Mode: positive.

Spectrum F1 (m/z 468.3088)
'184.074','999' C5H15NO4P+;
'327.288','551';
'104.108','438' C5H14NO+;
'240.101','433' C8H19NO5P+;
'196.975','250';
'86.097','212' C5H12N+;
'436.214','163';
'80.949','147';
'165.136','144';
'409.011','139';
'62.060','131' C2H8NO+;
'302.150','131';
'207.986','128';
'405.872','124';
'201.147','106';
'153.018','103' C7H5O4+
Assignment: The ion is C22H47NO7P+. Estimated probability 0.98. Observed at 963 s. Energy setting: 32.

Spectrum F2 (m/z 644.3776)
'188.092','999' C8H14NO4+;
'341.305','704' C21H41O3+;
'170.081','228' C8H12NO3+;
'560.335','147' C28H51NO8P+;
'206.103','141' C8H16NO5+;
'220.037','141' C7H11NO5P+;
'140.071','110' C7H10NO2+;
'122.060','101' C7H8NO+;
'152.071','89' C8H10NO2+;
'110.060','88' C6H8NO+;
'98.060','82' C5H8NO+;
'542.326','78' C28H49NO7P+;
'626.365','66' C29H57NO11P+;
'124.076','50' C7H10NO+;
'71.086','42' C5H11+;
'57.070','41' C4H9+;
'548.334','40';
'590.357','38';
'608.356','34'
Assignment: Ion C29H59NO12P+, likely [M+H]+ of C29H58NO12P; structure open. Class: Glycerophospholipids. Estimated probability 0.96. Observed at 969 s. Energy setting: 32.
Structure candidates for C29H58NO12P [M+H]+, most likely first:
0.09 CCCCCCCCCCCCCCCCCC(=O)OCC(O)COP(=O)(O)OCCNCC1(O)OCC(O)C(O)C1O
0.04 CCCCCCCCCCCCCCCCCC(=O)OC(CO)COP(=O)(O)OCCNCC1(O)OCC(O)C(O)C1O
0.87 other

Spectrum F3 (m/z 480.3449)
'480.345','999' precursor;
'104.107','673' C5H14NO+;
'86.096','324' C5H12N+;
'184.074','317' C5H15NO4P+;
'339.289','268' C21H39O3+;
'125.000','249' C2H6O4P+;
'181.026','159' C5H10O5P+;
'240.100','134' C8H19NO5P+;
'60.081','48' C3H10N+;
'62.060','35' C2H8NO+;
'308.296','27' C20H38NO+;
'69.070','24'
Assignment: Ion C24H51NO6P+, likely [M+H]+ of C24H50NO6P; structure open. Class: Glycerophospholipids. Estimated probability 0.95. Observed at 957 s. Energy setting: 32.

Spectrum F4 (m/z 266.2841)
'266.284','999' precursor;
'84.081','68' C5H10N+;
'107.049','15';
'69.070','14' C5H9+;
'55.054','13' C4H7+;
'98.096','13' C6H12N+;
'83.085','12' C6H11+;
'106.963','11';
'56.050','11' C3H6N+;
'95.085','10' C7H11+;
'70.065','10' C4H8N+;
'57.070','10' C4H9+;
'81.070','10' C6H9+;
'58.065','8' C3H8N+;
'97.101','8' C7H13+;
'67.054','6' C5H7+;
'109.101','5' C8H13+;
'238.971','5'
Assignment: The ion is C18H36N+. May be an in-source fragment. Estimated probability 0.99. Observed at 959 s. Energy setting: 32.

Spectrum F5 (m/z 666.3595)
'184.074','999';
'86.096','95' C5H12N+;
'125.000','64';
'461.264','31'
Assignment: The ion is C29H58NNaO12P+. Class: Glycerophospholipids. Another ion of the same compound would help confirm this. Estimated probability 0.95. Observed at 970 s. Energy setting: 32.

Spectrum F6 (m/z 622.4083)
'184.073','999' C5H15NO4P+;
'86.097','94' C5H12N+;
'622.410','87' precursor;
'125.000','64' C2H6O4P+
Assignment: Ion C31H61NO9P+, likely [M]+ of C31H61NO9P; structure open. Class: Glycerophospholipids. Estimated probability 0.96. Observed at 956 s. Energy setting: 32.

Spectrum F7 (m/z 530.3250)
'389.304','999' C25H41O3+;
'184.072','188' C9H12O4+•;
'104.106','141';
'95.086','112' C7H11+;
'81.070','110' C6H9+;
'147.081','108' C10H11O+;
'515.453','83';
'265.893','77';
'54.014','58'
Assignment: The ion is C27H49NO7P+. Class: Glycerophospholipids. Estimated probability 0.97. Observed at 953 s. Energy setting: 32.

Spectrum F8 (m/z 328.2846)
'90.055','999' C3H8NO2+;
'98.984','172';
'71.086','70' C5H11+;
'57.070','65' C4H9+;
'95.086','46' C7H11+;
'85.101','42' C6H13+;
'80.948','34';
'109.102','34' C8H13+;
'81.070','33' C6H9+;
'239.237','32'
Assignment: Level 3: C19H37NO3 | [M+H]+ | Ala-C16:0 or isomer | CCCCCCCCCCCCCCCC(=O)NC(C)C(=O)O Branching and double-bond position are not determined by this spectrum. Observed at 962 s. Energy setting: 32.

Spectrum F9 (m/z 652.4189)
'184.074','999' C5H15NO4P+;
'86.096','88' C5H12N+;
'125.000','57' C2H6O4P+;
'652.411','42'
Assignment: The ion is C32H63NO10P+. Class: Glycerophospholipids. Estimated probability 0.99. Observed at 957 s. Energy setting: 32.

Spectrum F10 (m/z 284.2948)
'284.295','999' precursor;
'57.070','174' C4H9+;
'102.056','166';
'71.086','113' C5H11+;
'88.076','92' C4H10NO+;
'74.060','81' C3H8NO+;
'237.964','61';
'195.913','50';
'218.889','49';
'256.262','49';
'271.058','49';
'83.085','49' C6H11+;
'109.101','46' C8H13+;
'69.070','46' C5H9+;
'57.935','43';
'112.956','43';
'56.050','42' C3H6N+;
'265.130','40'
Assignment: The ion is C18H38NO+. May be an in-source fragment. Estimated probability 0.94. Observed at 961 s. Energy setting: 32.

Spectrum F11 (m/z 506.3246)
'365.305','999' C23H41O3+;
'104.107','231' C5H14NO+;
'86.097','189' C5H12N+;
'62.060','175' C2H8NO+;
'184.074','125' C5H15NO4P+;
'81.070','119' C6H9+;
'125.000','114' C2H6O4P+;
'95.086','108' C7H11+;
'80.948','107';
'155.011','92' C3H8O5P+;
'334.309','88' C22H40NO+;
'109.102','70' C8H13+;
'67.055','69' C5H7+;
'291.268','67' C20H35O+;
'121.102','64' C9H13+;
'216.064','53' C5H15NO6P+;
'83.085','50' C6H11+;
'488.307','49';
'69.070','48' C5H9+;
'163.017','45';
'82.946','41';
'123.117','39'
Assignment: The ion is C25H49NO7P+. Estimated probability 1.00. Observed at 965 s. Energy setting: 32.

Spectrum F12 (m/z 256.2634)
'256.263','999' precursor;
'88.076','63' C4H10NO+;
'102.091','42' C5H12NO+;
'57.070','26' C4H9+;
'74.060','15' C3H8NO+;
'116.107','14' C6H14NO+;
'71.085','11' C5H11+;
'69.070','7' C5H9+;
'64.061','7';
'130.123','6' C7H16NO+;
'64.069','6';
'83.085','5' C6H11+;
'85.101','5' C6H13+
Assignment: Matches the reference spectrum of Palmitamide. Formula C16H33NO, ion [M+H]+, structure CCCCCCCCCCCCCCCC(N)=O. Chain isomers are possible. (Lipids and lipid-like molecules > Fatty Acyls). Observed at 960 s. Energy setting: 32.

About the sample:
Acquired on: Thermo Q Exactive HF-X Orbitrap
Run type: pooled QC
This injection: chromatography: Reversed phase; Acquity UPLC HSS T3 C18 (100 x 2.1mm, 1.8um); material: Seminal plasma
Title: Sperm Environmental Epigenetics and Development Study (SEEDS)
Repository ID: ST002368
